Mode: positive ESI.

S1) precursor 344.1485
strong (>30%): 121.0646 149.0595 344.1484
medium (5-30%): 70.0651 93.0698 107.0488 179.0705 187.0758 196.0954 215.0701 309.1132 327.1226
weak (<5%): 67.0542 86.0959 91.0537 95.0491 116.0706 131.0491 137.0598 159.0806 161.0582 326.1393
Composition C19H22NO5+; not identified further. It comes off at 280 s.
Fragment ions: 344.1484 = C19H22NO5+ precursor | 327.1226 = C19H19O5+ | 326.1393 = C19H20NO4+ | 309.1132 = C19H17O4+ | 215.0701 = C13H11O3+ | 187.0758 = C12H11O2+ | 179.0705 = C10H11O3+ | 159.0806 = C11H11O+ | 149.0595 = C9H9O2+ | 137.0598 = C8H9O2+ | 131.0491 = C9H7O+ | 121.0646 = C8H9O+ | 107.0488 = C7H7O+ | 95.0491 = C6H7O+ | 93.0698 = C7H9+ | 91.0537 = C7H7+ | 67.0542 = C5H7+

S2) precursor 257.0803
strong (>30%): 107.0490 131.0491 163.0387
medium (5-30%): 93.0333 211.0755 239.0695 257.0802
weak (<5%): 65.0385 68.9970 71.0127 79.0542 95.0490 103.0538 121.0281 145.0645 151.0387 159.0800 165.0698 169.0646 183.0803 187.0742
Ion C15H13O4+, likely [M+H]+ of C15H12O4; structure open. It comes off at 283 s.
Fragment ions: 257.0802 = C15H13O4+ precursor | 239.0695 = C15H11O3+ | 211.0755 = C14H11O2+ | 163.0387 = C9H7O3+ | 131.0491 = C9H7O+ | 121.0281 = C7H5O2+ | 107.0490 = C7H7O+ | 93.0333 = C6H5O+ | 65.0385 = C5H5+
Possible structures for C15H12O4 [M+H]+ (probability): 0.06 2-(4-hydroxyphenyl)-2H-chromene-5,7-diol, Oc1ccc(C2C=Cc3c(O)cc(O)cc3O2)cc1 (in silico) | 0.04 3-(4-hydroxyphenyl)-4H-chromene-5,7-diol, Oc1ccc(C2=COc3cc(O)cc(O)c3C2)cc1 | 0.90 not listed

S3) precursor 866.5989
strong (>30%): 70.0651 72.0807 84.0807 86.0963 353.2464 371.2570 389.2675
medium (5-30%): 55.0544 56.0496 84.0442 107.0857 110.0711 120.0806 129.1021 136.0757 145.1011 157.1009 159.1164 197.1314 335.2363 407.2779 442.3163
Composition C48H84NO12+; not identified further. Another ion of the same compound would help confirm this. It comes off at 309 s.
Fragment ions: 442.3163 = C24H44NO6+ | 407.2779 = C24H39O5+ | 389.2675 = C24H37O4+ | 371.2570 = C24H35O3+ | 353.2464 = C24H33O2+ | 335.2363 = C24H31O+ | 197.1314 = C15H17+ | 159.1164 = C12H15+ | 157.1009 = C12H13+ | 145.1011 = C11H13+ | 136.0757 = C8H10NO+ | 120.0806 = C8H10N+ | 107.0857 = C8H11+ | 86.0963 = C5H12N+ | 84.0807 = C5H10N+ | 84.0442 = C4H6NO+ | 72.0807 = C4H10N+ | 70.0651 = C4H8N+ | 56.0496 = C3H6N+ | 55.0544 = C4H7+

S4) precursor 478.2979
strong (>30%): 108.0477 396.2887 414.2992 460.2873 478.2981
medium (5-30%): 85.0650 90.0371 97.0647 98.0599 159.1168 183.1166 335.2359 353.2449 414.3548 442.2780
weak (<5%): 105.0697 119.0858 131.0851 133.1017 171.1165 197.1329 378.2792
Ion formula probably C27H44NO4S+. Class: Steroids and steroid derivatives. It comes off at 339 s.
Fragment ions: 478.2981 = C27H44NO4S+ precursor | 460.2873 = C27H42NO3S+ | 442.2780 = C27H40NO2S+ | 414.2992 = C26H40NO3+ | 396.2887 = C26H38NO2+ | 378.2792 = C26H36NO+ | 335.2359 = C24H31O+ | 197.1329 = C15H17+ | 183.1166 = C14H15+ | 171.1165 = C13H15+ | 159.1168 = C12H15+ | 133.1017 = C10H13+ | 131.0851 = C10H11+ | 119.0858 = C9H11+ | 108.0477 = C3H10NOS+ | 105.0697 = C8H9+ | 98.0599 = C5H8NO+ | 97.0647 = C6H9O+ | 90.0371 = C3H8NS+ | 85.0650 = C5H9O+

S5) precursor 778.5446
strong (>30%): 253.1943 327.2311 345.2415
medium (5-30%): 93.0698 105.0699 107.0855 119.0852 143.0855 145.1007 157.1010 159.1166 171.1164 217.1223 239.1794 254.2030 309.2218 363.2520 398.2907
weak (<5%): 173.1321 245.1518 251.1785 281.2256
Ion C44H76NO10+, likely [2M+NH4]+ of C22H36O5; structure open. Class: Steroids and steroid derivatives. Another ion of the same compound would help confirm this. It comes off at 348 s.
Fragment ions: 398.2907 = C22H40NO5+ | 363.2520 = C22H35O4+ | 345.2415 = C22H33O3+ | 327.2311 = C22H31O2+ | 309.2218 = C22H29O+ | 253.1943 = C19H25+ | 239.1794 = C18H23+ | 217.1223 = C14H17O2+ | 173.1321 = C13H17+ | 171.1164 = C13H15+ | 159.1166 = C12H15+ | 157.1010 = C12H13+ | 145.1007 = C11H13+ | 143.0855 = C11H11+ | 119.0852 = C9H11+ | 107.0855 = C8H11+ | 105.0699 = C8H9+ | 93.0698 = C7H9+

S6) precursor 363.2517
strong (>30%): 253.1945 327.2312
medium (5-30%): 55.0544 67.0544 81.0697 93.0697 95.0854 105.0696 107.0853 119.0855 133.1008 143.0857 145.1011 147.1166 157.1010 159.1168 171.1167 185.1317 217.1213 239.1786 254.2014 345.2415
Composition C22H35O4+; not identified further. Class: Steroids and steroid derivatives. It comes off at 348 s.
Fragment ions: 345.2415 = C22H33O3+ | 327.2312 = C22H31O2+ | 253.1945 = C19H25+ | 217.1213 = C14H17O2+ | 185.1317 = C14H17+ | 171.1167 = C13H15+ | 159.1168 = C12H15+ | 157.1010 = C12H13+ | 147.1166 = C11H15+ | 145.1011 = C11H13+ | 143.0857 = C11H11+ | 133.1008 = C10H13+ | 119.0855 = C9H11+ | 107.0853 = C8H11+ | 105.0696 = C8H9+ | 95.0854 = C7H11+ | 93.0697 = C7H9+ | 81.0697 = C6H9+ | 67.0544 = C5H7+ | 55.0544 = C4H7+

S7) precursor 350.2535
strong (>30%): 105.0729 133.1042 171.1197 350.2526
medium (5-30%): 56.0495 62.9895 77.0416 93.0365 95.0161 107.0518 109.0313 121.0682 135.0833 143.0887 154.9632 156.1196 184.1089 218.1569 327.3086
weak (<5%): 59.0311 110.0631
Unassigned. It comes off at 394 s.

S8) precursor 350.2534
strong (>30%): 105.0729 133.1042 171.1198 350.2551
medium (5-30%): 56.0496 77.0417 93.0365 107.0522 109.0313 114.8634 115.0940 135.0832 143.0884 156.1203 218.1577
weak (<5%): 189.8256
Unassigned. It comes off at 398 s.

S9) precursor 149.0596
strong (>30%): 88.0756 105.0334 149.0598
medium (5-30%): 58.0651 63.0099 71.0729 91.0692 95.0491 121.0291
Ion C9H9O2+, likely [M+H]+ of C9H8O2; structure open. It comes off at 415 s.
Fragment ions: 149.0598 = C9H9O2+ precursor | 121.0291 = C7H5O2+ | 105.0334 = C7H5O+ | 95.0491 = C6H7O+
Possible structures for C9H8O2 [M+H]+ (probability): 0.41 Vinyl benzoate, C=COC(=O)c1ccccc1 | 0.17 5,6-didehydro-3,4a-dihydro-2H-cyclohepta[b][1,4]dioxine, C1#CC2OCCOC2=CC=C1 | 0.42 not listed

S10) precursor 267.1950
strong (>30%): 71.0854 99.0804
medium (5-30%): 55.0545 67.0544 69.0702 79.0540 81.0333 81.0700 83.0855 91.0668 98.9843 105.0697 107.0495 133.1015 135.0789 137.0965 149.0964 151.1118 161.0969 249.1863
Composition C16H27O3+; not identified further. It comes off at 420 s.
Fragment ions: 151.1118 = C10H15O+ | 149.0964 = C10H13O+ | 137.0965 = C9H13O+ | 133.1015 = C10H13+ | 107.0495 = C7H7O+ | 105.0697 = C8H9+ | 99.0804 = C6H11O+ | 83.0855 = C6H11+ | 81.0700 = C6H9+ | 81.0333 = C5H5O+ | 79.0540 = C6H7+ | 71.0854 = C5H11+ | 69.0702 = C5H9+ | 67.0544 = C5H7+ | 55.0545 = C4H7+

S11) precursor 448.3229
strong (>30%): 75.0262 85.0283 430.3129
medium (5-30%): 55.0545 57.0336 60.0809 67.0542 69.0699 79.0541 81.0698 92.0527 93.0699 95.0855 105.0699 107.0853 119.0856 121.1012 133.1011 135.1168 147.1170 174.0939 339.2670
Ion formula probably C27H46NO2S+. It comes off at 424 s.
Fragment ions: 430.3129 = C27H44NOS+ | 339.2670 = C24H35O+ | 174.0939 = C8H16NOS+ | 147.1170 = C11H15+ | 135.1168 = C10H15+ | 133.1011 = C10H13+ | 121.1012 = C9H13+ | 119.0856 = C9H11+ | 107.0853 = C8H11+ | 105.0699 = C8H9+ | 95.0855 = C7H11+ | 93.0699 = C7H9+ | 92.0527 = C3H10NS+ | 85.0283 = C4H5O2+ | 81.0698 = C6H9+ | 79.0541 = C6H7+ | 75.0262 = C3H7S+ | 69.0699 = C5H9+ | 67.0542 = C5H7+ | 60.0809 = C3H10N+ | 57.0336 = C3H5O+ | 55.0545 = C4H7+

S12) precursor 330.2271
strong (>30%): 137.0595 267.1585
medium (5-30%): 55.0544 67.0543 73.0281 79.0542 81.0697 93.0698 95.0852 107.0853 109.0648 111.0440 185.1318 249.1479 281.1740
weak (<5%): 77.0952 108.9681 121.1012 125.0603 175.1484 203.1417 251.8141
Ion C17H32NO5+, likely [M+NH4]+ of C17H28O5; structure open. It comes off at 429 s.
Fragment ions: 281.1740 = C16H25O4+ | 267.1585 = C15H23O4+ | 249.1479 = C15H21O3+ | 185.1318 = C14H17+ | 137.0595 = C8H9O2+ | 111.0440 = C6H7O2+ | 109.0648 = C7H9O+ | 107.0853 = C8H11+ | 95.0852 = C7H11+ | 93.0698 = C7H9+ | 81.0697 = C6H9+ | 79.0542 = C6H7+ | 73.0281 = C3H5O2+ | 67.0543 = C5H7+ | 55.0544 = C4H7+
Possible structures for C17H28O5 [M+NH4]+ (probability): 0.44 methyl 9-(2-methoxy-3,4-dimethyl-5-oxofuran-2-yl)nonanoate, COC(=O)CCCCCCCCC1(OC)OC(=O)C(C)=C1C | 0.08 dimethyl 2-(2-oxocyclododecyl)propanedioate, COC(=O)C(C(=O)OC)C1CCCCCCCCCCC1=O | 0.48 not listed

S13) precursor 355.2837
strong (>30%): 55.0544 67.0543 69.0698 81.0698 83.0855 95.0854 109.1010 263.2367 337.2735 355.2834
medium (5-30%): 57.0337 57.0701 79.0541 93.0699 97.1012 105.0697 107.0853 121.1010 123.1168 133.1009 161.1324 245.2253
Ion C21H39O4+, likely [M+H]+ of C21H38O4; structure open. Class: Fatty Acyls. It comes off at 433 s.
Fragment ions: 355.2834 = C21H39O4+ precursor | 337.2735 = C21H37O3+ | 263.2367 = C18H31O+ | 245.2253 = C18H29+ | 161.1324 = C12H17+ | 133.1009 = C10H13+ | 123.1168 = C9H15+ | 121.1010 = C9H13+ | 109.1010 = C8H13+ | 107.0853 = C8H11+ | 105.0697 = C8H9+ | 97.1012 = C7H13+ | 95.0854 = C7H11+ | 93.0699 = C7H9+ | 83.0855 = C6H11+ | 81.0698 = C6H9+ | 79.0541 = C6H7+ | 69.0698 = C5H9+ | 67.0543 = C5H7+ | 57.0701 = C4H9+ | 57.0337 = C3H5O+ | 55.0544 = C4H7+

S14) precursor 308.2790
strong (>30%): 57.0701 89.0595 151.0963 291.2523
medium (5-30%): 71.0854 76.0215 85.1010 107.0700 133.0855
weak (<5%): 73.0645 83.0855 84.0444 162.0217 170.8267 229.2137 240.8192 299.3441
Ion C16H38NO4+, likely [M+NH4]+ of C16H34O4; structure open. It comes off at 459 s.
Fragment ions: 291.2523 = C16H35O4+ | 151.0963 = C6H15O4+ | 107.0700 = C4H11O3+ | 85.1010 = C6H13+ | 71.0854 = C5H11+ | 57.0701 = C4H9+
Possible structures for C16H34O4 [M+NH4]+ (probability): 0.49 2-[2-(2-decoxyethoxy)ethoxy]ethanol, CCCCCCCCCCOCCOCCOCCO | 0.14 2-[2-[2-(8-methylnonoxy)ethoxy]ethoxy]ethanol, CC(C)CCCCCCCOCCOCCOCCO | 0.06 2-[2-[2-(3-methylnonoxy)ethoxy]ethoxy]ethanol, CCCCCCC(C)CCOCCOCCOCCO | 0.04 2-[2-[2-(7-methylnonoxy)ethoxy]ethoxy]ethanol, CCC(C)CCCCCCOCCOCCOCCO | 0.27 not listed

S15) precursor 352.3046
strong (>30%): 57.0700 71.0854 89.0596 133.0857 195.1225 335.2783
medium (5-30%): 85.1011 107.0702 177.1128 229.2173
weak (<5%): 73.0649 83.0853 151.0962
Ion C18H42NO5+, likely [M+NH4]+ of C18H38O5; structure open. Class: Organooxygen compounds. It comes off at 460 s.
Fragment ions: 335.2783 = C18H39O5+ | 195.1225 = C8H19O5+ | 151.0962 = C6H15O4+ | 107.0702 = C4H11O3+ | 85.1011 = C6H13+ | 73.0649 = C4H9O+ | 71.0854 = C5H11+ | 57.0700 = C4H9+
Possible structures for C18H38O5 [M+NH4]+ (probability): 0.37 2-[2-[2-(2-decoxyethoxy)ethoxy]ethoxy]ethanol, CCCCCCCCCCOCCOCCOCCOCCO | 0.05 2-[2-[2-[2-(8-methylnonoxy)ethoxy]ethoxy]ethoxy]ethanol, CC(C)CCCCCCCOCCOCCOCCOCCO | 0.58 not listed

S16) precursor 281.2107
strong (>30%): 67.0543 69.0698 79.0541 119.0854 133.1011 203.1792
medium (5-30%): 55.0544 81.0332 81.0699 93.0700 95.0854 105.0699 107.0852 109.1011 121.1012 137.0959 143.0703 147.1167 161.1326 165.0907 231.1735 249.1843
Composition C17H29O3+; not identified further. It comes off at 473 s.
Fragment ions: 249.1843 = C16H25O2+ | 231.1735 = C16H23O+ | 203.1792 = C15H23+ | 165.0907 = C10H13O2+ | 161.1326 = C12H17+ | 147.1167 = C11H15+ | 143.0703 = C7H11O3+ | 137.0959 = C9H13O+ | 133.1011 = C10H13+ | 121.1012 = C9H13+ | 119.0854 = C9H11+ | 109.1011 = C8H13+ | 107.0852 = C8H11+ | 105.0699 = C8H9+ | 95.0854 = C7H11+ | 93.0700 = C7H9+ | 81.0699 = C6H9+ | 81.0332 = C5H5O+ | 79.0541 = C6H7+ | 69.0698 = C5H9+ | 67.0543 = C5H7+ | 55.0544 = C4H7+

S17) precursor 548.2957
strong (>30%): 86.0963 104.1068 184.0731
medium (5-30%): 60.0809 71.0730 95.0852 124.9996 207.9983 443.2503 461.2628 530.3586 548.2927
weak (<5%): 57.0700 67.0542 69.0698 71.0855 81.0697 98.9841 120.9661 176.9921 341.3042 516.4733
Composition C24H48NNaO9P+; not identified further. Another ion of the same compound would help confirm this. It comes off at 477 s.
Fragment ions: 548.2927 = C24H48NNaO9P+ precursor | 461.2628 = C21H43NaO7P+ | 341.3042 = C21H41O3+ | 207.9983 = C3H8NNaO6P+ | 104.1068 = C5H14NO+ | 95.0852 = C7H11+ | 86.0963 = C5H12N+ | 81.0697 = C6H9+ | 67.0542 = C5H7+ | 60.0809 = C3H10N+ | 57.0700 = C4H9+

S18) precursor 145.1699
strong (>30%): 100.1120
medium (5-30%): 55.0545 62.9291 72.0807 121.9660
Ion C8H21N2+, likely [M+H]+ of C8H20N2; structure open. Class: Organonitrogen compounds. It comes off at 488 s.
Fragment ions: 100.1120 = C6H14N+ | 72.0807 = C4H10N+ | 55.0545 = C4H7+
Possible structures for C8H20N2 [M+H]+ (probability): 0.12 1-N,1-N,3-N,3-N-tetramethylbutane-1,3-diamine, CC(CCN(C)C)N(C)C | 0.03 1-N,3-N-diethylbutane-1,3-diamine, CCNCCC(C)NCC | 0.85 not listed

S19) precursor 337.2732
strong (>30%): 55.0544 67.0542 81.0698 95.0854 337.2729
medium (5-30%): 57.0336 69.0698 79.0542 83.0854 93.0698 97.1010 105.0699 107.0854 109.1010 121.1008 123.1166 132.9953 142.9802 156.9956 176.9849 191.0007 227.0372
Composition C21H37O3+; not identified further. May be an in-source fragment. It comes off at 503 s.
Fragment ions: 337.2729 = C21H37O3+ precursor | 123.1166 = C9H15+ | 121.1008 = C9H13+ | 109.1010 = C8H13+ | 107.0854 = C8H11+ | 105.0699 = C8H9+ | 97.1010 = C7H13+ | 95.0854 = C7H11+ | 93.0698 = C7H9+ | 83.0854 = C6H11+ | 81.0698 = C6H9+ | 79.0542 = C6H7+ | 69.0698 = C5H9+ | 67.0542 = C5H7+ | 57.0336 = C3H5O+ | 55.0544 = C4H7+

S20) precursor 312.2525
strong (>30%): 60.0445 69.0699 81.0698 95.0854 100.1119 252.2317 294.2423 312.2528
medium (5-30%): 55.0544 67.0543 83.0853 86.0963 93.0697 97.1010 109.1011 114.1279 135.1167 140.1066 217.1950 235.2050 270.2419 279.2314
Composition C18H34NO3+; not identified further. It comes off at 516 s.
Fragment ions: 312.2528 = C18H34NO3+ precursor | 294.2423 = C18H32NO2+ | 270.2419 = C16H32NO2+ | 252.2317 = C16H30NO+ | 235.2050 = C16H27O+ | 217.1950 = C16H25+ | 140.1066 = C8H14NO+ | 135.1167 = C10H15+ | 114.1279 = C7H16N+ | 109.1011 = C8H13+ | 100.1119 = C6H14N+ | 97.1010 = C7H13+ | 95.0854 = C7H11+ | 93.0697 = C7H9+ | 86.0963 = C5H12N+ | 83.0853 = C6H11+ | 81.0698 = C6H9+ | 69.0699 = C5H9+ | 67.0543 = C5H7+ | 60.0445 = C2H6NO+ | 55.0544 = C4H7+

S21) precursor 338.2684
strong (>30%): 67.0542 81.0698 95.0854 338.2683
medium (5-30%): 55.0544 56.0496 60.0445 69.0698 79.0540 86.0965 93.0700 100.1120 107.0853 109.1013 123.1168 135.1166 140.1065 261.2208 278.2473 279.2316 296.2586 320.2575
Composition C20H36NO3+; not identified further. It comes off at 524 s.
Fragment ions: 338.2683 = C20H36NO3+ precursor | 320.2575 = C20H34NO2+ | 296.2586 = C18H34NO2+ | 279.2316 = C18H31O2+ | 278.2473 = C18H32NO+ | 261.2208 = C18H29O+ | 140.1065 = C8H14NO+ | 135.1166 = C10H15+ | 123.1168 = C9H15+ | 109.1013 = C8H13+ | 107.0853 = C8H11+ | 100.1120 = C6H14N+ | 95.0854 = C7H11+ | 93.0700 = C7H9+ | 86.0965 = C5H12N+ | 81.0698 = C6H9+ | 79.0540 = C6H7+ | 69.0698 = C5H9+ | 67.0542 = C5H7+ | 60.0445 = C2H6NO+ | 56.0496 = C3H6N+ | 55.0544 = C4H7+
Possible structures for C20H35NO3 [M+H]+ (probability): 0.33 2-acetamidooctadeca-9,12-dienoic acid, CCCCCC=CCC=CCCCCCCC(NC(C)=O)C(=O)O | 0.10 [(2S,3R,11E)-2-acetamidohexadeca-11,15-dien-3-yl] acetate, C=CCCC=CCCCCCCCC(OC(C)=O)C(C)NC(C)=O | 0.57 not listed

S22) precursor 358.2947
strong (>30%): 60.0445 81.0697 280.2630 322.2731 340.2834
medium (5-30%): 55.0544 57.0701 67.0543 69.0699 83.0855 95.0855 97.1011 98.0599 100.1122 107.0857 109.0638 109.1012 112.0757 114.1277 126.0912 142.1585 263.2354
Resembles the [M+H]+ spectrum of Cer 20:1;O2 (m/z 342.3003); the precursor differs by +O. Ion C20H40NO4+, neutral C20H39NO4. The formula is firmer than the structure. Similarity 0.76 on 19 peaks. It comes off at 546 s.
Fragment ions: 340.2834 = C20H38NO3+ | 322.2731 = C20H36NO2+ | 280.2630 = C18H34NO+ | 263.2354 = C18H31O+ | 112.0757 = C6H10NO+ | 109.1012 = C8H13+ | 109.0638 = C7H9O+ | 107.0857 = C8H11+ | 98.0599 = C5H8NO+ | 97.1011 = C7H13+ | 95.0855 = C7H11+ | 83.0855 = C6H11+ | 81.0697 = C6H9+ | 69.0699 = C5H9+ | 67.0543 = C5H7+ | 60.0445 = C2H6NO+ | 57.0701 = C4H9+ | 55.0544 = C4H7+

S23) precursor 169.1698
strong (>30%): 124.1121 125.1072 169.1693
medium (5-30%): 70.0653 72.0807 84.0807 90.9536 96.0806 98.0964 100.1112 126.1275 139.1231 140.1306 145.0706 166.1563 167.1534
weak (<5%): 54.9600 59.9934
Composition C10H21N2+; not identified further. It comes off at 558 s.
Fragment ions: 169.1693 = C10H21N2+ precursor | 139.1231 = C8H15N2+ | 126.1275 = C8H16N+ | 125.1072 = C7H13N2+ | 124.1121 = C8H14N+ | 100.1112 = C6H14N+ | 98.0964 = C6H12N+ | 96.0806 = C6H10N+ | 84.0807 = C5H10N+ | 72.0807 = C4H10N+ | 70.0653 = C4H8N+

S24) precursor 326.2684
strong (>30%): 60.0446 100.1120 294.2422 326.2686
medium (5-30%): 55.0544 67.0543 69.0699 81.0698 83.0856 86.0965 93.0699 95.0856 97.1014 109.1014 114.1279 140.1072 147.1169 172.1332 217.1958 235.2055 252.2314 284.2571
Composition C19H36NO3+; not identified further. It comes off at 561 s.
Fragment ions: 326.2686 = C19H36NO3+ precursor | 294.2422 = C18H32NO2+ | 284.2571 = C17H34NO2+ | 252.2314 = C16H30NO+ | 235.2055 = C16H27O+ | 217.1958 = C16H25+ | 172.1332 = C9H18NO2+ | 147.1169 = C11H15+ | 140.1072 = C8H14NO+ | 114.1279 = C7H16N+ | 109.1014 = C8H13+ | 100.1120 = C6H14N+ | 97.1014 = C7H13+ | 95.0856 = C7H11+ | 93.0699 = C7H9+ | 86.0965 = C5H12N+ | 83.0856 = C6H11+ | 81.0698 = C6H9+ | 69.0699 = C5H9+ | 67.0543 = C5H7+ | 60.0446 = C2H6NO+ | 55.0544 = C4H7+

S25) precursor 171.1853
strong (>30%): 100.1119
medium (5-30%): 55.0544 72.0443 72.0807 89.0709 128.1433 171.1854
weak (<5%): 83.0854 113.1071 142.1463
Composition C10H23N2+; not identified further. It comes off at 568 s.
Fragment ions: 171.1854 = C10H23N2+ precursor | 128.1433 = C8H18N+ | 100.1119 = C6H14N+ | 72.0807 = C4H10N+ | 55.0544 = C4H7+

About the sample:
Organism: Mus musculus
Instrument: Q Exactive
Study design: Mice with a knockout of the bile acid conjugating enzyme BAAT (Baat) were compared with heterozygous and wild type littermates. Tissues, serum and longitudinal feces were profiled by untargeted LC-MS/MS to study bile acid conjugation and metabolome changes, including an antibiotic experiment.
Sample: extract: 70% methanol; genotype: Baat knockout; material: cecum
Data set: BAAT knockout mouse metabolome
Tags: Mouse, bile acid, BAAT
